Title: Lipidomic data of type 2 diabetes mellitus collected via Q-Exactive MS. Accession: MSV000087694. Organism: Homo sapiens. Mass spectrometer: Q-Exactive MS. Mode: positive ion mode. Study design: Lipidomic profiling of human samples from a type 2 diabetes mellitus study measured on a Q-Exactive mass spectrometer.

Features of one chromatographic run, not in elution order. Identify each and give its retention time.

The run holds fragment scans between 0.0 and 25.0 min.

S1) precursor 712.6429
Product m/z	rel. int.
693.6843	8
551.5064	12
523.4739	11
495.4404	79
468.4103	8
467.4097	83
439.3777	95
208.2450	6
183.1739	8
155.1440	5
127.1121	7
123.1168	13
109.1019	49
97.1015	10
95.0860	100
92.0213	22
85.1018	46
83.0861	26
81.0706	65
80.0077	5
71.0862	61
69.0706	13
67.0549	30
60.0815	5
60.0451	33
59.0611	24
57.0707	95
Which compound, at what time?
Composition C43H86NO6+; not identified further. Class: Glycerolipids. Elutes at 17.5 min.
Assigned peaks: 57.0707 = C4H9+; 67.0549 = C5H7+; 69.0706 = C5H9+; 71.0862 = C5H11+; 81.0706 = C6H9+; 83.0861 = C6H11+; 85.1018 = C6H13+; 95.0860 = C7H11+; 97.1015 = C7H13+; 109.1019 = C8H13+; 123.1168 = C9H15+; 127.1121 = C8H15O+; 155.1440 = C10H19O+; 467.4097 = C29H55O4+; 523.4739 = C33H63O4+; 551.5064 = C35H67O4+

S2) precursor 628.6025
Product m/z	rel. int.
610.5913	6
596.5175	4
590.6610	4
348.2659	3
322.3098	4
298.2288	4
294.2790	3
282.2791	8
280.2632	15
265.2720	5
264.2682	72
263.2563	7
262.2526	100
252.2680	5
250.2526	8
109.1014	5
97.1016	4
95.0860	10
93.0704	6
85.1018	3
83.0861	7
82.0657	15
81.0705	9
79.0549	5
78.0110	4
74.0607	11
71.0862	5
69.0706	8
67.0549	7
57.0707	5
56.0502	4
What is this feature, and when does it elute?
Level 3: Cer 42:3;O2 | C42H79NO3 | [M+H-H2O]+. Elutes at 16.2 min.
Assigned peaks: 56.0502 = C3H6N+; 57.0707 = C4H9+; 67.0549 = C5H7+; 69.0706 = C5H9+; 71.0862 = C5H11+; 74.0607 = C3H8NO+; 79.0549 = C6H7+; 81.0705 = C6H9+; 82.0657 = C5H8N+; 83.0861 = C6H11+; 93.0704 = C7H9+; 95.0860 = C7H11+; 97.1016 = C7H13+; 109.1014 = C8H13+; 282.2791 = C18H36NO+

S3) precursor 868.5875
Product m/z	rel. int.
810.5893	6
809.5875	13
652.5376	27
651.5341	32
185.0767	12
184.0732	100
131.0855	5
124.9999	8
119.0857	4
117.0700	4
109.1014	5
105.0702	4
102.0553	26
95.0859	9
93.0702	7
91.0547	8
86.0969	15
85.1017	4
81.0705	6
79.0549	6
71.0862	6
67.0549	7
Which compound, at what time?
Precursor ion composition C51H83NO8P+; no structure assigned. Elutes at 13.9 min.
Assigned peaks: 67.0549 = C5H7+; 71.0862 = C5H11+; 79.0549 = C6H7+; 81.0705 = C6H9+; 86.0969 = C5H12N+; 91.0547 = C7H7+; 93.0702 = C7H9+; 95.0859 = C7H11+; 102.0553 = C4H8NO2+; 105.0702 = C8H9+; 109.1014 = C8H13+; 124.9999 = C2H6O4P+; 131.0855 = C10H11+; 184.0732 = C5H15NO4P+; 809.5875 = C50H82O6P+

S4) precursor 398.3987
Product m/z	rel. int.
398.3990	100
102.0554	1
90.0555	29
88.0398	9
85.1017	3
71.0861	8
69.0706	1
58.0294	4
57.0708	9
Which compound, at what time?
C25H52NO2+; most likely C25H51NO2 as [M+H]+. No structure assigned. Elutes at 15.4 min.
Assigned peaks: 57.0708 = C4H9+; 58.0294 = C2H4NO+; 71.0861 = C5H11+; 85.1017 = C6H13+; 88.0398 = C3H6NO2+; 90.0555 = C3H8NO2+; 102.0554 = C4H8NO2+; 398.3990 = C25H52NO2+ (precursor)

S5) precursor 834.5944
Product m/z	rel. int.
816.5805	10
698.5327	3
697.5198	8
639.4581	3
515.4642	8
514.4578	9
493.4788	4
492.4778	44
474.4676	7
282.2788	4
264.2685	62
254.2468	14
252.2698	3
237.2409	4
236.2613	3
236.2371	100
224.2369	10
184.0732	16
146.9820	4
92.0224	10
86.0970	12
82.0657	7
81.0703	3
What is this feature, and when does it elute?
C44H84NO13+; most likely C44H83NO13 as [M+H]+. No structure assigned. Class: Sphingolipids. Elutes at 10.8 min.
Assigned peaks: 82.0657 = C5H8N+; 86.0970 = C5H12N+; 184.0732 = C9H12O4+•; 236.2371 = C16H30N+; 264.2685 = C18H34N+; 474.4676 = C32H60NO+; 492.4778 = C32H62NO2+

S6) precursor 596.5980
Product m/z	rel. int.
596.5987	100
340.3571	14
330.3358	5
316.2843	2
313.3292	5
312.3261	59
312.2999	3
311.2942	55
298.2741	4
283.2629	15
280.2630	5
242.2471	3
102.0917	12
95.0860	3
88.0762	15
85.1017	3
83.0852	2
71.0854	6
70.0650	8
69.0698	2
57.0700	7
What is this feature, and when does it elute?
Composition C38H78NO3+; not identified further. Class: Fatty Acyls. Elutes at 16.2 min.
Assigned peaks: 57.0700 = C4H9+; 69.0698 = C5H9+; 71.0854 = C5H11+; 85.1017 = C6H13+; 95.0860 = C7H11+; 298.2741 = C18H36NO2+; 312.3261 = C20H42NO+; 596.5987 = C38H78NO3+ (precursor)

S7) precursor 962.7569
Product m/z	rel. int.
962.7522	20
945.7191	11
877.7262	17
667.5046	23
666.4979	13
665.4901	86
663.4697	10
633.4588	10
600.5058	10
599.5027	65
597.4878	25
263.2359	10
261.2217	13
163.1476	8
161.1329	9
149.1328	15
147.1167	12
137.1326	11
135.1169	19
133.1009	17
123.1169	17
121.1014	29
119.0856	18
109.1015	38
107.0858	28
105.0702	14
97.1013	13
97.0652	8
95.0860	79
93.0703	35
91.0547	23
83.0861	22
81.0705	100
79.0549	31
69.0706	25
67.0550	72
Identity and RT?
Formula C61H97FO6 ([M+NH4]+), rings plus double bonds: 13. No structure assigned. Elutes at 17.3 min.
Assigned peaks: 67.0550 = C5H7+; 69.0706 = C5H9+; 81.0705 = C6H9+; 83.0861 = C6H11+; 95.0860 = C7H11+; 97.0652 = C6H9O+; 97.1013 = C7H13+; 105.0702 = C8H9+; 107.0858 = C8H11+; 109.1015 = C8H13+; 119.0856 = C9H11+; 121.1014 = C9H13+; 123.1169 = C9H15+; 133.1009 = C10H13+; 135.1169 = C10H15+; 137.1326 = C10H17+; 147.1167 = C11H15+; 149.1328 = C11H17+; 161.1329 = C12H17+; 261.2217 = C18H29O+; 597.4878 = C39H65O4+; 633.4588 = C41H60FNO3+•; 663.4697 = C42H62FNO4+•

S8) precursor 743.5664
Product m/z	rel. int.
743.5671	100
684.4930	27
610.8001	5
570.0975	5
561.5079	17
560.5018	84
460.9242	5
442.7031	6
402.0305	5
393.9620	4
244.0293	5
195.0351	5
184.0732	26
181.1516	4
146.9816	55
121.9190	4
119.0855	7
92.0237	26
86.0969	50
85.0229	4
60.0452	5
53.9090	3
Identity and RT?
Lipid SM 34:0;O3 (C39H81N2O7P, [M+Na]+); chains and positions are not fixed. Elutes at 12.1 min.
Assigned peaks: 60.0452 = C2H6NO+; 86.0969 = C5H12N+; 119.0855 = C9H11+; 146.9816 = C2H5NaO4P+; 560.5018 = C34H67NNaO3+; 743.5671 = C39H81N2NaO7P+ (precursor)

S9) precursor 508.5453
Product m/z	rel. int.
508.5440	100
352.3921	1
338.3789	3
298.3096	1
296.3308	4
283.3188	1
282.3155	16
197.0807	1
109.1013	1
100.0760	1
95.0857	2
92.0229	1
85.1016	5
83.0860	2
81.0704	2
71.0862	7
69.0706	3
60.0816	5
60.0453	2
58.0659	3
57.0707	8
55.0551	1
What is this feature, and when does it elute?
Composition C34H70NO+; not identified further. Elutes at 17.9 min.
Assigned peaks: 57.0707 = C4H9+; 58.0659 = C3H8N+; 60.0453 = C2H6NO+; 60.0816 = C3H10N+; 69.0706 = C5H9+; 71.0862 = C5H11+; 81.0704 = C6H9+; 83.0860 = C6H11+; 85.1016 = C6H13+; 95.0857 = C7H11+; 100.0760 = C5H10NO+; 109.1013 = C8H13+; 282.3155 = C19H40N+; 338.3789 = C23H48N+; 508.5440 = C34H70NO+ (precursor)

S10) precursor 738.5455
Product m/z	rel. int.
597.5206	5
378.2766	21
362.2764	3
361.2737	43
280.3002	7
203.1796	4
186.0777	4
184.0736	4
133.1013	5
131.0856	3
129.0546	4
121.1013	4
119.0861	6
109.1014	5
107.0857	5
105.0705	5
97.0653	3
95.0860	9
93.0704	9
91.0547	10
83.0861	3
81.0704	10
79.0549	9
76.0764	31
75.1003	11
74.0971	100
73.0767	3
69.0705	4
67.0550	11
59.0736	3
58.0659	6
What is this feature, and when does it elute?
Best ion formula, uncertain: C42H77NO7P+. Elutes at 15.0 min.
Assigned peaks: 58.0659 = C3H8N+; 67.0550 = C5H7+; 69.0705 = C5H9+; 74.0971 = C4H12N+; 76.0764 = C3H10NO+; 79.0549 = C6H7+; 81.0704 = C6H9+; 91.0547 = C7H7+; 93.0704 = C7H9+; 95.0860 = C7H11+; 105.0705 = C8H9+; 107.0857 = C8H11+; 109.1014 = C8H13+; 119.0861 = C9H11+; 121.1013 = C9H13+; 133.1013 = C10H13+; 184.0736 = C5H15NO4P+; 280.3002 = C19H38N+; 361.2737 = C23H37O3+; 378.2766 = C23H38O4+•

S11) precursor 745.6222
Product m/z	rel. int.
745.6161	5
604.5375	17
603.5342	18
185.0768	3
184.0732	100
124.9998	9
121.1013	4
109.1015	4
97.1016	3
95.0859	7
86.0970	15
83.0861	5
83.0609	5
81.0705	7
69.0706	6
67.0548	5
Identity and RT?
sphingomyelin; SM 37:1;O2; C42H85N2O6P; [M+H]+. Elutes at 15.0 min.
Assigned peaks: 67.0548 = C5H7+; 69.0706 = C5H9+; 81.0705 = C6H9+; 83.0609 = C4H7N2+; 83.0861 = C6H11+; 86.0970 = C5H12N+; 95.0859 = C7H11+; 124.9998 = C2H6O4P+; 184.0732 = C5H15NO4P+; 745.6161 = C42H86N2O6P+ (precursor)

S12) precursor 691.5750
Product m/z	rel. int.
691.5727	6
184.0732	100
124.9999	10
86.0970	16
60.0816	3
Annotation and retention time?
SM 33:0;O2, C38H79N2O6P, [M+H]+; sphingomyelin by its class-specific fragments. Elutes at 13.0 min.
Assigned peaks: 86.0970 = C5H12N+; 124.9999 = C2H6O4P+; 184.0732 = C5H15NO4P+; 691.5727 = C38H80N2O6P+ (precursor)

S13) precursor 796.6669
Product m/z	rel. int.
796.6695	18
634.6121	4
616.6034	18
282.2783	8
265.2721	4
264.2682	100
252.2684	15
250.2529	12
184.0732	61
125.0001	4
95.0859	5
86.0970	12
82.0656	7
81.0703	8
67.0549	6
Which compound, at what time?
hexosylceramide; HexCer 18:1;O2/23:1; C47H89NO8; [M+H]+. Elutes at 16.2 min.
Assigned peaks: 67.0549 = C5H7+; 81.0703 = C6H9+; 82.0656 = C5H8N+; 95.0859 = C7H11+; 250.2529 = C17H32N+; 616.6034 = C41H78NO2+; 796.6695 = C47H90NO8+ (precursor)

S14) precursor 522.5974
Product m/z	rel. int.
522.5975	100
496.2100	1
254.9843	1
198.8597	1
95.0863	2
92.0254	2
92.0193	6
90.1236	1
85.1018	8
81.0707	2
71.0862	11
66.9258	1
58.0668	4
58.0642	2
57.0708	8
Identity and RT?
Composition C36H76N+; not identified further. Elutes at 16.5 min.
Assigned peaks: 57.0708 = C4H9+; 71.0862 = C5H11+; 85.1018 = C6H13+; 522.5975 = C36H76N+ (precursor)

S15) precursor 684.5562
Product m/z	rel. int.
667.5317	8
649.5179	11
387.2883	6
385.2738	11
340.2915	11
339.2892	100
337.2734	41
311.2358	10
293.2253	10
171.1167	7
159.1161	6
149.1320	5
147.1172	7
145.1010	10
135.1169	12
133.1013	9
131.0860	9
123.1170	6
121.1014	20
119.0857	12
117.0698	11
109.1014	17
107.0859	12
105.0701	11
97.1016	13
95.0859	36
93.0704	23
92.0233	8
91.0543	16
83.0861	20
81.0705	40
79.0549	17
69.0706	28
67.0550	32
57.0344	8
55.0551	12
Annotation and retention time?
Lipid: DG 40:7 (C43H70O5, [M+NH4]+). Elutes at 15.1 min.
Assigned peaks: 55.0551 = C4H7+; 57.0344 = C3H5O+; 67.0550 = C5H7+; 69.0706 = C5H9+; 79.0549 = C6H7+; 81.0705 = C6H9+; 83.0861 = C6H11+; 91.0543 = C7H7+; 93.0704 = C7H9+; 95.0859 = C7H11+; 97.1016 = C7H13+; 105.0701 = C8H9+; 107.0859 = C8H11+; 109.1014 = C8H13+; 117.0698 = C9H9+; 119.0857 = C9H11+; 121.1014 = C9H13+; 123.1170 = C9H15+; 131.0860 = C10H11+; 133.1013 = C10H13+; 135.1169 = C10H15+; 145.1010 = C11H13+; 147.1172 = C11H15+; 149.1320 = C11H17+; 171.1167 = C13H15+; 385.2738 = C25H37O3+; 667.5317 = C43H71O5+

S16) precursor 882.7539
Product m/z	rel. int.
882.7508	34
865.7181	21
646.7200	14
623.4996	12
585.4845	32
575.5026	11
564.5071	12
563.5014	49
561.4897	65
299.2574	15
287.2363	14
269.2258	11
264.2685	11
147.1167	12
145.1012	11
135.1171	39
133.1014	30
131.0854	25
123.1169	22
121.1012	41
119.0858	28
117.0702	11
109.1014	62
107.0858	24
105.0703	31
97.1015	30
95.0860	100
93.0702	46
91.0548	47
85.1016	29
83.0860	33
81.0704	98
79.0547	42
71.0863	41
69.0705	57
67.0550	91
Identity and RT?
Best ion formula, uncertain: C56H100NO6+. Elutes at 18.1 min.
Assigned peaks: 67.0550 = C5H7+; 69.0705 = C5H9+; 71.0863 = C5H11+; 79.0547 = C6H7+; 81.0704 = C6H9+; 83.0860 = C6H11+; 85.1016 = C6H13+; 91.0548 = C7H7+; 93.0702 = C7H9+; 95.0860 = C7H11+; 97.1015 = C7H13+; 105.0703 = C8H9+; 107.0858 = C8H11+; 109.1014 = C8H13+; 117.0702 = C9H9+; 119.0858 = C9H11+; 121.1012 = C9H13+; 123.1169 = C9H15+; 131.0854 = C10H11+; 133.1014 = C10H13+; 135.1171 = C10H15+; 145.1012 = C11H13+; 147.1167 = C11H15+; 264.2685 = C18H34N+; 561.4897 = C36H65O4+; 882.7508 = C56H100NO6+ (precursor)

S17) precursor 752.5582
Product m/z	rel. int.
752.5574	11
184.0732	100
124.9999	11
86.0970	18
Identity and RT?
Composition C43H79NO7P+; not identified further. Class: Glycerophospholipids. Elutes at 13.5 min.
Assigned peaks: 86.0970 = C5H12N+; 124.9999 = C2H6O4P+; 184.0732 = C5H15NO4P+; 752.5574 = C43H79NO7P+ (precursor)

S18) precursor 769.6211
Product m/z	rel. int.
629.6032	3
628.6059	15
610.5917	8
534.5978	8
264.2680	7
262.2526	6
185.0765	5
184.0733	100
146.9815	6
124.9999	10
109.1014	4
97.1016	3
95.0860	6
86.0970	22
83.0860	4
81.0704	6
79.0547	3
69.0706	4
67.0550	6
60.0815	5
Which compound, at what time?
Composition C44H86N2O6P+; not identified further. Elutes at 15.6 min.
Assigned peaks: 60.0815 = C3H10N+; 67.0550 = C5H7+; 81.0704 = C6H9+; 86.0970 = C5H12N+; 95.0860 = C7H11+; 109.1014 = C8H13+; 124.9999 = C2H6O4P+; 184.0733 = C5H15NO4P+; 534.5978 = C37H76N+; 628.6059 = C42H78NO2+
